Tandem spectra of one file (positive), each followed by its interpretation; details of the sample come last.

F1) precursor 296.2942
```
57.070   0.282 = C4H9+
60.045   0.245 = C2H6NO+
69.070   0.442 = C5H9+
71.086   0.226 = C5H11+
83.086   0.426 = C6H11+
97.101   0.391 = C7H13+
105.034   0.268
209.097   0.418
254.284   0.382 = C17H36N+ (loss of C2H2O)
296.295   1.000 = precursor
```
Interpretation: Ion formula C19H38NO+; adduct and structure open. Estimated probability 0.98. Retention 5.2 min.

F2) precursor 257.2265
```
81.070   0.266 = C6H9+
93.070   0.365 = C7H9+
95.086   0.259 = C7H11+
107.086   0.240 = C8H11+
121.101   0.207 = C9H13+
147.117   0.291 = C11H15+
149.133   0.210 = C11H17+
161.133   0.292 = C12H17+ (loss of C7H12)
175.148   0.254 = C13H19+ (loss of C6H10)
257.227   1.000 = precursor
```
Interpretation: Ion formula C19H29+; adduct and structure open. Estimated probability 1.00. Retention 5.0 min.

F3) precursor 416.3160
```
76.040   1.000 = C2H6NO2+
81.070   0.114 = C6H9+
85.065   0.197 = C5H9O+
107.086   0.107 = C8H11+
135.117   0.117 = C10H15+
161.133   0.095 = C12H17+
213.164   0.113 = C16H21+
323.273   0.344 = C24H35+ (loss of C2H7NO3)
341.284   0.209 = C24H37O+ (loss of C2H5NO2)
416.316   0.263 = precursor
```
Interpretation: Ion formula C26H42NO3+; adduct and structure open. Estimated probability 1.00. Retention 4.4 min.

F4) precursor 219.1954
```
55.055   0.327 = C4H7+
57.071   0.665 = C4H9+
83.086   0.160 = C6H11+
84.045   0.149
89.060   1.000
91.054   0.523
101.096   0.318 = C6H13O+
102.055   0.122
107.070   0.202 = C4H11O3+
159.117   0.143
```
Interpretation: C12H27O3+; most likely C12H26O3 as [M+H]+. No structure assigned. Estimated probability 0.98. Retention 5.0 min.
Ranked candidates for C12H26O3 [M+H]+: 1-[2-(2-butoxyethoxy)ethoxy]butane, CCCCOCCOCCOCCCC, p=0.38; other, p=0.62

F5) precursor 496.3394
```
60.081   0.051 = C3H10N+
86.097   0.166 = C5H12N+
104.107   0.842 = C5H14NO+
184.074   1.000 = C5H15NO4P+
478.332   0.070 = C24H49NO6P+ (loss of H2O)
496.340   0.183 = precursor
```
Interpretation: Lipid: LPC 16:0 (C24H50NO7P, [M+H]+). The spectrum gives chain length, not branching or attachment site. Retention 5.1 min.

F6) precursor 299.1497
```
69.034   0.855 = C4H5O+
83.049   0.275 = C5H7O+
85.029   0.243 = C4H5O2+
107.086   0.514 = C8H11+
111.044   0.283 = C6H7O2+
129.055   0.440 = C6H9O3+
135.081   1.000 = C9H11O+
147.065   0.218 = C6H11O4+
165.076   0.098 = C6H13O5+
254.033   0.097
```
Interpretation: C15H23O6+; most likely C15H22O6 as [M+H]+. No structure assigned. Estimated probability 0.97. Retention 4.9 min.
Ranked candidates for C15H22O6 [M+H]+: Cc1ccc(C2OCC(O)C(C(O)C(O)CO)O2)cc1C, p=0.14; Cc1ccc(C2OC(CO)C(O)C(C(O)CO)O2)cc1C, p=0.11; Cc1ccc(C2OCC(O)C(C(O)C(O)CO)O2)c(C)c1, p=0.05; other, p=0.70

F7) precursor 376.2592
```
57.070   0.096 = C4H9+
209.129   0.059 = C11H17N2O2+
218.130   0.015 = C12H16N3O+
275.175   0.026 = C16H23N2O2+
292.201   0.057 = C16H26N3O2+ (loss of C5H8O)
293.185   0.078 = C16H25N2O3+ (loss of C5H9N)
302.186   0.137 = C17H24N3O2+ (loss of C4H10O)
303.189   0.010
358.248   0.014 = C21H32N3O2+ (loss of H2O)
376.260   1.000 = precursor
```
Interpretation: Ion formula C21H34N3O3+; adduct and structure open. Estimated probability 0.93. Retention 4.7 min.

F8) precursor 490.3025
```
67.055   0.180 = C5H7+
81.070   0.250 = C6H9+
95.086   0.262 = C7H11+
107.086   0.164 = C8H11+
121.101   0.269 = C9H13+
149.096   0.295 = C10H13O+
167.107   0.258 = C10H15O2+
243.211   0.298 = C18H27+
261.221   0.241 = C18H29O+
279.232   1.000 = C18H31O2+
```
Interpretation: C24H44NO9+; most likely C24H40O9 as [M+NH4]+. No structure assigned. Estimated probability 0.98. Retention 4.4 min.

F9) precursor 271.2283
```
57.071   0.363 = C4H9+
69.070   0.557 = C5H9+
81.070   0.677 = C6H9+
83.086   0.430 = C6H11+
95.086   1.000 = C7H11+
97.101   0.317 = C7H13+
109.101   0.483 = C8H13+
123.117   0.316 = C9H15+
130.050   0.330
156.012   0.417
```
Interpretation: Ion formula C16H31O3+; adduct and structure open. Estimated probability 0.99. Retention 5.2 min.
Ranked candidates for C16H30O3 [M+H]+: 9-Oxohexadecanoic acid, CCCCCCCC(=O)CCCCCCCC(=O)O, p=0.23; 10-keto palmitic acid, CCCCCCC(=O)CCCCCCCCC(=O)O, p=0.05; other, p=0.72

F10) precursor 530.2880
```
57.034   0.403 = C3H5O+
67.055   0.162 = C5H7+
81.070   0.153 = C6H9+
91.054   0.208 = C7H7+
95.086   0.166 = C7H11+
103.039   1.000 = C4H7O3+
119.086   0.214 = C9H11+
157.050   0.185 = C7H9O4+
203.179   0.154 = C15H23+
389.269   0.416 = C24H37O4+
```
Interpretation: Ion formula C26H45NO8P+; adduct and structure open. Class: Glycerophospholipids. Estimated probability 0.92. Retention 5.1 min.

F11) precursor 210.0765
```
84.960   0.175
93.070   0.062 = C7H9+
105.034   0.071 = C7H5O+
125.060   0.072 = C7H9O2+ (loss of C3H3NO2)
131.050   0.104 = C9H7O+ (loss of CH5NO3)
135.044   1.000 = C8H7O2+ (loss of C2H5NO2)
149.060   0.162 = C9H9O2+ (loss of CH3NO2)
150.064   0.057
151.076   0.056 = C9H11O2+ (loss of CHNO2)
191.107   0.056
```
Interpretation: Ion formula C10H12NO4+; adduct and structure open. Estimated probability 0.97. Retention 5.0 min.

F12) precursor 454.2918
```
57.034   0.043 = C3H5O+
57.070   0.100 = C4H9+
62.061   0.180 = C2H8NO+
71.086   0.123 = C5H11+
85.101   0.045 = C6H13+
155.011   0.044 = C3H8O5P+
282.278   0.080 = C18H36NO+
313.273   1.000 = C19H37O3+
314.277   0.088
413.268   0.066 = C19H42O7P+ (loss of C2H3N)
```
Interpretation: LPE 16:0, C21H44NO7P, [M+H]+; lysophosphatidylethanolamine by its class-specific fragments. Retention 5.1 min.

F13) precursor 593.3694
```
69.070   0.078 = C5H9+
95.086   0.098 = C7H11+
97.065   0.326 = C6H9O+
109.101   0.107 = C8H13+
141.018   0.379 = C6H5O4+
177.128   0.234 = C12H17O+
381.316   0.404 = C27H41O+
399.326   0.676 = C27H43O2+
417.337   1.000 = C27H45O3+
418.339   0.108
```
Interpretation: C33H53O9+; most likely C33H52O9 as [M+H]+. No structure assigned. Estimated probability 0.97. Retention 4.7 min.

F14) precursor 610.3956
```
81.070   0.044 = C6H9+
97.065   0.165 = C6H9O+
109.101   0.100 = C8H13+
141.019   0.168 = C6H5O4+
159.117   0.043 = C12H15+
177.127   0.097 = C12H17O+
381.315   0.244 = C27H41O+
399.326   0.495 = C27H43O2+
417.337   1.000 = C27H45O3+
418.342   0.121
```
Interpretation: C33H56NO9+; most likely C33H52O9 as [M+NH4]+. No structure assigned. Estimated probability 0.96. Retention 4.7 min.

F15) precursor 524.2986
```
67.055   0.068 = C5H7+
69.070   0.137 = C5H9+
81.070   0.108 = C6H9+
83.086   0.135 = C6H11+
95.086   0.120 = C7H11+
97.101   0.093 = C7H13+
121.101   0.082 = C9H13+
135.117   0.067 = C10H15+
339.290   1.000 = C21H39O3+
340.293   0.067
```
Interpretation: Ion formula C24H47NO9P+; adduct and structure open. Class: Glycerophospholipids. Estimated probability 1.00. Retention 5.1 min.

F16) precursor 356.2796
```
60.081   0.145 = C3H10N+
69.070   0.080 = C5H9+
81.070   0.082 = C6H9+
83.086   0.087 = C6H11+
85.029   1.000 = C4H5O2+
97.101   0.101 = C7H13+
99.044   0.083 = C5H7O2+
107.086   0.083 = C8H11+
297.205   0.113 = C17H29O4+ (loss of C3H9N)
356.281   0.620 = precursor
```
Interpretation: acylcarnitine; CAR 13:1; C20H37NO4; [M+H]+. Retention 4.7 min.

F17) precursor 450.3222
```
76.040   0.279 = C2H6NO2+
149.133   0.104 = C11H17+
158.081   0.197 = C7H12NO3+
161.133   0.105 = C12H17+
175.148   0.126 = C13H19+
201.164   0.192 = C15H21+
215.180   0.138 = C16H23+
321.258   0.201 = C24H33+
339.269   0.263 = C24H35O+
414.301   1.000 = C26H40NO3+ (loss of 2 H2O)
```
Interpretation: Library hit: Glycoursodeoxycholic acid; C26H43NO5; [M+H]+; CC(CCC(=O)NCC(=O)O)C1CCC2C3C(O)CC4CC(O)CCC4(C)C3CCC12C. Ambiguous: glycodeoxycholic acid (CC(CCC(=O)NCC(=O)O)C1CCC2C3CCC4CC(O)CCC4(C)C3CC(O)C12C) fits too. Retention 4.4 min.

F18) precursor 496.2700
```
67.055   0.066 = C5H7+
69.070   0.128 = C5H9+
81.070   0.126 = C6H9+
83.086   0.090 = C6H11+
95.086   0.078 = C7H11+
97.101   0.093 = C7H13+
121.101   0.089 = C9H13+
135.117   0.089 = C10H15+
311.258   1.000 = C19H35O3+
312.262   0.081
```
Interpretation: Ion formula C22H43NO9P+; adduct and structure open. Estimated probability 1.00. Retention 4.8 min.

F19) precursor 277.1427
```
93.070   0.175 = C7H9+
165.091   0.310 = C10H13O2+
189.091   0.287 = C12H13O2+ (loss of C4H8O2)
203.107   0.206 = C13H15O2+ (loss of C3H6O2)
215.107   0.253 = C14H15O2+ (loss of C2H6O2)
217.122   0.241 = C14H17O2+ (loss of C2H4O2)
231.138   1.000 = C15H19O2+ (loss of CH2O2)
241.122   0.376 = C16H17O2+ (loss of 2 H2O)
259.133   0.725 = C16H19O3+ (loss of H2O)
277.143   0.331 = precursor
```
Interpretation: Best formula C16H20O4 as [M+H]+; not identified further. Retention 4.5 min.

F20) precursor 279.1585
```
57.071   0.073 = C4H9+
85.065   0.064 = C5H9O+
95.086   0.073 = C7H11+
109.102   0.067 = C8H13+
144.066   0.062
149.023   0.110 = C8H5O3+
165.091   0.119 = C10H13O2+
219.138   1.000 = C14H19O2+ (loss of C2H4O2)
220.142   0.069
279.158   0.097 = precursor
```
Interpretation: Ion formula C16H23O4+; adduct and structure open. Estimated probability 1.00. Retention 4.8 min.

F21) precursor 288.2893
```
57.070   0.069 = C4H9+
70.065   0.035 = C4H8N+
71.086   0.040 = C5H11+
83.086   0.041 = C6H11+
88.076   0.145 = C4H10NO+
98.975   0.051
106.086   0.281 = C4H12NO2+
116.986   0.041
190.986   0.044
288.289   1.000 = precursor
```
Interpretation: Ion formula C17H38NO2+; adduct and structure open. Estimated probability 0.94. Retention 4.6 min.
Ranked candidates for C17H34O2 [M+NH4]+: Methyl hexadecanoate, CCCCCCCCCCCCCCCC(=O)OC, p=0.26; FA 17:0, CCCCCCCCCCCCCCCCC(=O)O, p=0.08; other, p=0.66

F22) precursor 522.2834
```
55.055   0.061 = C4H7+
67.055   0.137 = C5H7+
69.070   0.102 = C5H9+
81.070   0.177 = C6H9+
83.086   0.091 = C6H11+
95.086   0.184 = C7H11+
97.101   0.059 = C7H13+
109.101   0.082 = C8H13+
337.274   1.000 = C21H37O3+
338.278   0.080
```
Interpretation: Ion formula C24H45NO9P+; adduct and structure open. Class: Glycerophospholipids. Estimated probability 0.99. Retention 4.9 min.

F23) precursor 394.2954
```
57.034   0.169 = C3H5O+
60.081   0.186 = C3H10N+
79.054   0.083 = C6H7+
81.070   0.080 = C6H9+
85.029   1.000 = C4H5O2+
93.070   0.088 = C7H9+
95.086   0.098 = C7H11+
121.101   0.101 = C9H13+
157.122   0.074 = C9H17O2+
394.296   0.713 = precursor
```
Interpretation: Ion formula C23H40NO4+; adduct and structure open. Estimated probability 1.00. Retention 4.9 min.

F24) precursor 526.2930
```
67.055   0.231 = C5H7+
79.055   0.214 = C6H7+
81.070   0.212 = C6H9+
91.054   0.193 = C7H7+
93.070   0.226 = C7H9+
95.086   0.139 = C7H11+
105.070   0.145 = C8H9+
107.086   0.132 = C8H11+
119.086   0.124 = C9H11+
385.275   1.000 = C25H37O3+
```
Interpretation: lysophosphatidylethanolamine; LPE 22:6; C27H44NO7P; [M+H]+. Retention 5.0 min.

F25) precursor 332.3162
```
56.050   0.083 = C3H6N+
57.070   0.091 = C4H9+
58.066   0.102 = C3H8N+
71.086   0.084 = C5H11+
74.060   0.124 = C3H8NO+
91.054   0.367 = C7H7+
92.058   0.093
122.081   0.274 = C4H12NO3+
284.295   0.252 = C18H38NO+ (loss of CH4O2)
332.316   1.000 = precursor
```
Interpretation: Ion formula probably C19H42NO3+. Estimated probability 0.78. Retention 5.1 min.

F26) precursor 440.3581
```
57.070   0.389 = C4H9+
59.050   0.556 = C3H7O+
71.086   0.462 = C5H11+
85.101   0.441 = C6H13+
87.044   0.697 = C4H7O2+
89.060   1.000 = C4H9O2+
133.086   0.618 = C6H13O3+
177.112   0.178 = C8H17O4+
283.175   0.202 = C12H27O7+
423.332   0.265 = C22H47O7+ (loss of NH3)
```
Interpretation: C22H50NO7+; most likely C22H46O7 as [M+NH4]+. No structure assigned. Class: Organooxygen compounds. Estimated probability 0.99. Retention 5.1 min.
Ranked candidates for C22H46O7 [M+NH4]+: CCCCCCCCCCOCCOCCOCCOCCOCCOCCO, p=0.44; CC(C)CCCCCCCOCCOCCOCCOCCOCCOCCO, p=0.07; other, p=0.49

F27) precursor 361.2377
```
81.070   0.487 = C6H9+
93.070   0.400 = C7H9+
95.086   0.496 = C7H11+
109.101   0.356 = C8H13+
119.086   0.380 = C9H11+
147.117   0.505 = C11H15+
203.180   1.000 = C15H23+
315.233   0.478 = C21H31O2+ (loss of CH2O2)
343.227   0.338 = C22H31O3+ (loss of H2O)
361.238   0.641 = precursor
```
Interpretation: Ion formula C22H33O4+; adduct and structure open. Estimated probability 0.99. Retention 4.5 min.

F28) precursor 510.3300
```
69.070   0.279 = C5H9+
81.070   0.271 = C6H9+
83.086   0.425 = C6H11+
95.086   0.322 = C7H11+
97.101   0.325 = C7H13+
245.227   0.327 = C18H29+
263.237   0.371 = C18H31O+
281.247   0.560 = C18H33O2+
299.259   1.000 = C18H35O3+
333.204   0.307
```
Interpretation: C24H48NO10+; most likely C24H44O10 as [M+NH4]+. No structure assigned. Estimated probability 0.90. Retention 4.6 min.

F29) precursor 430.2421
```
81.070   0.553 = C6H9+
95.086   0.508 = C7H11+
107.086   0.169 = C8H11+
109.101   0.518 = C8H13+
121.101   0.325 = C9H13+
135.117   0.400 = C10H15+
137.133   0.481 = C10H17+
191.180   1.000 = C14H23+
201.164   0.166 = C15H21+
219.174   0.389 = C15H23O+
```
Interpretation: C21H36NO8+; most likely C21H32O8 as [M+NH4]+. No structure assigned. Estimated probability 0.96. Retention 4.7 min.

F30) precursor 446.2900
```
81.070   0.238 = C6H9+
95.085   0.261 = C7H11+
107.085   0.209 = C8H11+
109.101   0.230 = C8H13+
119.085   0.210 = C9H11+
159.117   0.200 = C12H15+
325.252   1.000 = C23H33O+
335.237   0.331 = C24H31O+
353.248   0.405 = C24H33O2+ (loss of C2H7NO3)
371.259   0.415 = C24H35O3+ (loss of C2H5NO2)
```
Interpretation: Ion formula C26H40NO5+; adduct and structure open. Class: Steroids and steroid derivatives. Estimated probability 0.99. Retention 4.4 min.

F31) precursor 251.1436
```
79.055   0.139 = C6H7+
81.070   0.278 = C6H9+
91.054   0.269 = C7H7+
105.034   0.498 = C7H5O+
117.070   0.186 = C9H9+
129.070   1.000 = C10H9+
131.086   0.447 = C10H11+
195.102   0.127
209.118   0.143
251.143   0.112 = precursor
```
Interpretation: Ion formula C18H19O+; adduct and structure open. Estimated probability 0.99. Retention 4.9 min.

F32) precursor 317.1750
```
81.070   0.066 = C6H9+
95.086   0.052 = C7H11+
133.065   0.136 = C9H9O+
151.076   0.091 = C9H11O2+
161.060   0.060 = C10H9O2+
162.068   0.062
179.070   0.890 = C10H11O3+
219.102   0.220 = C13H15O3+ (loss of C6H10O)
299.165   0.080 = C19H23O3+ (loss of H2O)
317.175   1.000 = precursor
```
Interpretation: Ion formula C19H25O4+; adduct and structure open. Estimated probability 0.99. Retention 4.7 min.

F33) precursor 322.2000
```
81.070   0.166 = C6H9+
93.070   0.161 = C7H9+
95.086   0.200 = C7H11+
109.101   0.165 = C8H13+
151.075   1.000 = C9H11O2+
177.091   0.264 = C11H13O2+
191.107   0.168 = C12H15O2+
259.169   0.167 = C17H23O2+ (loss of CH5NO2)
287.164   0.510 = C18H23O3+ (loss of H2O + NH3)
305.175   0.896 = C18H25O4+ (loss of NH3)
```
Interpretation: C18H28NO4+; most likely C18H24O4 as [M+NH4]+. No structure assigned. Estimated probability 0.97. Retention 4.5 min.
Ranked candidates for C18H24O4 [M+NH4]+: CC(=CCCC1(C)CCc2cc(O)c(C)c(C)c2O1)C(=O)O (in silico), p=0.15; other, p=0.85

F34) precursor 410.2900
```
67.055   0.214 = C5H7+
81.070   0.253 = C6H9+
95.086   0.252 = C7H11+
107.086   0.125 = C8H11+
109.101   0.265 = C8H13+
119.086   0.245 = C9H11+
133.101   0.228 = C10H13+
147.116   0.212 = C11H15+
189.165   0.222 = C14H21+
410.291   1.000 = precursor
```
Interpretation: Ion formula C23H40NO5+; adduct and structure open. Estimated probability 0.99. Retention 4.6 min.

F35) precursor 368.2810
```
60.081   0.166 = C3H10N+
69.070   0.456 = C5H9+
83.086   0.085 = C6H11+
85.029   1.000 = C4H5O2+
95.086   0.107 = C7H11+
97.101   0.117 = C7H13+
109.101   0.158 = C8H13+
171.065   0.110 = C8H11O4+
189.164   0.072 = C14H21+
368.280   0.812 = precursor
```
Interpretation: Ion formula C21H38NO4+; adduct and structure open. Estimated probability 1.00. Retention 4.5 min.

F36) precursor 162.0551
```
105.034   1.000 = C7H5O+ (loss of C2H3NO)
118.065   0.100 = C8H8N+ (loss of CO2)
134.060   0.057 = C8H8NO+ (loss of CO)
139.982   0.046
162.055   0.219 = precursor
```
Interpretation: Ion formula C9H8NO2+; adduct and structure open. Estimated probability 0.99. Retention 4.6 min.

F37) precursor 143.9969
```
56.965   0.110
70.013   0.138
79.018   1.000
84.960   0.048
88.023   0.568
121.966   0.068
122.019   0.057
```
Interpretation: No annotation. Retention 4.4 min.

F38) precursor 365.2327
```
59.050   0.422 = C3H7O+
81.071   0.357 = C6H9+
93.070   0.316 = C7H9+
95.086   1.000 = C7H11+
99.080   0.372 = C6H11O+
149.096   0.355 = C10H13O+
171.117   0.351 = C13H15+
329.211   0.340 = C21H29O3+ (loss of 2 H2O)
347.220   0.848
365.232   0.670 = precursor
```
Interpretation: Ion formula C21H33O5+; adduct and structure open. Estimated probability 0.96. Retention 4.7 min.
Ranked candidates for C21H32O5 [M+H]+: Phellinignincisterol B, CC(C=CC(C)(O)C(C)(C)O)C1CCC2(O)C3=CC(=O)OC3CCC12C, p=0.15; Phellinignincisterol A, CC(C=CC(CO)C(C)(C)O)C1CCC2(O)C3=CC(=O)OC3CCC12C, p=0.09; Phellinignincisterol C, CC(C=CC(CO)C(C)(C)O)C1CCC2C3=CC(=O)OC3(O)CCC21C, p=0.04; other, p=0.72

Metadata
Organism: Homo sapiens
MS platform: Q Exactive
Study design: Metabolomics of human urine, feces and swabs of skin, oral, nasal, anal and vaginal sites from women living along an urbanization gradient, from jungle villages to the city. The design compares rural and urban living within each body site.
Clinical group: healthy
Extract: methanol
Method: C18 positive ESI, Q Exactive
Material: urine
Project: Amerindians UrbanizationGradient
MassIVE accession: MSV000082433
